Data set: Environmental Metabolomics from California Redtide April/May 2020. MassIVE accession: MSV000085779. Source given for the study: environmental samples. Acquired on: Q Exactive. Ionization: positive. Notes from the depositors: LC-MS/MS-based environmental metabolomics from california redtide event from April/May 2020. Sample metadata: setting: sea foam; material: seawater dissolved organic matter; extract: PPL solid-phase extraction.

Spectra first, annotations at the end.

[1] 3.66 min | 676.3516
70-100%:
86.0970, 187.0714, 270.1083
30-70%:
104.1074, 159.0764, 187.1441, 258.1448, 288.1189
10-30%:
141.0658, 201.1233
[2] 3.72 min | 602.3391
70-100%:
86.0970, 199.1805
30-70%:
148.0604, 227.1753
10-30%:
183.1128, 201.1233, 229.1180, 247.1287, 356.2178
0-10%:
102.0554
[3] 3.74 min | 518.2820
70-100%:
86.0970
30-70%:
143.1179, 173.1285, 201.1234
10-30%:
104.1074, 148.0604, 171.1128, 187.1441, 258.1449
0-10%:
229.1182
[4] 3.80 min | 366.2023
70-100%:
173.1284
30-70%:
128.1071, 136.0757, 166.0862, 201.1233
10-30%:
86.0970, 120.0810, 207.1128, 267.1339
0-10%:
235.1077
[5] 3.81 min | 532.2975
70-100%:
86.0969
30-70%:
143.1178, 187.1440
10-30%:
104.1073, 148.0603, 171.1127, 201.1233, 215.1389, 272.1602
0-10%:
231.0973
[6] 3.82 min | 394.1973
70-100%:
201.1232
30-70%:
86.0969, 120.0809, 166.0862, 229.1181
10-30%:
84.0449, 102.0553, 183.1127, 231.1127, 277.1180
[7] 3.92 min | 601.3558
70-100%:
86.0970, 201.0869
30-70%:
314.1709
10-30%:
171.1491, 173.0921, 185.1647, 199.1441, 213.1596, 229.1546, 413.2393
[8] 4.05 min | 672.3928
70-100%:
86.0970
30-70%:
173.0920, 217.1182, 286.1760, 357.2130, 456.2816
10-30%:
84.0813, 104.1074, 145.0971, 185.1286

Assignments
1 (676.3516): Ion C28H50N7O12+, likely [M+H]+ of C28H49N7O12; structure open.
Peaks:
  m/z 288.1189 C11H18N3O6+
  m/z 270.1083 C11H16N3O5+
  m/z 258.1448 C11H20N3O4+
  m/z 201.1233 C9H17N2O3+
  m/z 187.1441 C9H19N2O2+
  m/z 187.0714 C7H11N2O4+
  m/z 159.0764 C6H11N2O3+
  m/z 141.0658 C6H9N2O2+
  m/z 104.1074 C5H14NO+
  m/z 86.0970 C5H12N+
2 (602.3391): Ion C27H48N5O10+, likely [M+H]+ of C27H47N5O10; structure open.
Peaks:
  m/z 356.2178 C17H30N3O5+
  m/z 247.1287 C10H19N2O5+
  m/z 229.1180 C10H17N2O4+
  m/z 227.1753 C12H23N2O2+
  m/z 201.1233 C9H17N2O3+
  m/z 199.1805 C11H23N2O+
  m/z 183.1128 C9H15N2O2+
  m/z 148.0604 C5H10NO4+
  m/z 102.0554 C4H8NO2+
  m/z 86.0970 C5H12N+
3 (518.2820): Ion C22H40N5O9+, likely [M+H]+ of C22H39N5O9; structure open.
Peaks:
  m/z 258.1449 C11H20N3O4+
  m/z 229.1182 C10H17N2O4+
  m/z 201.1234 C9H17N2O3+
  m/z 187.1441 C9H19N2O2+
  m/z 173.1285 C8H17N2O2+
  m/z 171.1128 C8H15N2O2+
  m/z 148.0604 C5H10NO4+
  m/z 143.1179 C7H15N2O+
  m/z 104.1074 C5H14NO+
  m/z 86.0970 C5H12N+
4 (366.2023): Ion C18H28N3O5+, likely [M+H]+ of C18H27N3O5; structure open. Likely class: Polypeptides.
Possible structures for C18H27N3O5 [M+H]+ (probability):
  0.44 Val-Thr-Phe, CC(C)C(N)C(=O)NC(C(=O)NC(Cc1ccccc1)C(=O)O)C(C)O
  0.56 not listed
Peaks:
  m/z 267.1339 C13H19N2O4+ (C5H9NO lost)
  m/z 235.1077 C12H15N2O3+
  m/z 207.1128 C11H15N2O2+
  m/z 201.1233 C9H17N2O3+
  m/z 173.1284 C8H17N2O2+
  m/z 166.0862 C9H12NO2+
  m/z 136.0757 C8H10NO+
  m/z 128.1071 C7H14NO+
  m/z 120.0810 C8H10N+
  m/z 86.0970 C5H12N+
5 (532.2975): Ion C23H42N5O9+, likely [M+H]+ of C23H41N5O9; structure open.
Peaks:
  m/z 272.1602 C12H22N3O4+
  m/z 231.0973 C9H15N2O5+
  m/z 215.1389 C10H19N2O3+
  m/z 201.1233 C9H17N2O3+
  m/z 187.1440 C9H19N2O2+
  m/z 171.1127 C8H15N2O2+
  m/z 148.0603 C5H10NO4+
  m/z 143.1178 C7H15N2O+
  m/z 104.1073 C5H14NO+
  m/z 86.0969 C5H12N+
6 (394.1973): C19H27N3O6, [M+H]+: Glu-Val-Phe or an isomer (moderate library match). CC(C)C(NC(=O)C(N)CCC(=O)O)C(=O)NC(Cc1ccccc1)C(=O)O. Class: Polypeptides.
Peaks:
  m/z 229.1181 C10H17N2O4+
  m/z 201.1232 C9H17N2O3+
  m/z 183.1127 C9H15N2O2+
  m/z 166.0862 C9H12NO2+
  m/z 120.0809 C8H10N+
  m/z 102.0553 C4H8NO2+
  m/z 86.0969 C5H12N+
  m/z 84.0449 C4H6NO+
7 (601.3558): Ion C27H49N6O9+, likely [M+H]+ of C27H48N6O9; structure open.
Peaks:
  m/z 413.2393 C19H33N4O6+
  m/z 314.1709 C14H24N3O5+
  m/z 229.1546 C11H21N2O3+
  m/z 213.1596 C11H21N2O2+
  m/z 201.0869 C8H13N2O4+
  m/z 199.1441 C10H19N2O2+
  m/z 185.1647 C10H21N2O+
  m/z 173.0921 C7H13N2O3+
  m/z 171.1491 C9H19N2O+
  m/z 86.0970 C5H12N+
8 (672.3928): Ion C30H54N7O10+, likely [M+H]+ of C30H53N7O10; structure open.
Peaks:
  m/z 286.1760 C13H24N3O4+
  m/z 217.1182 C9H17N2O4+
  m/z 185.1286 C9H17N2O2+
  m/z 173.0920 C7H13N2O3+
  m/z 104.1074 C5H14NO+
  m/z 86.0970 C5H12N+
  m/z 84.0813 C5H10N+
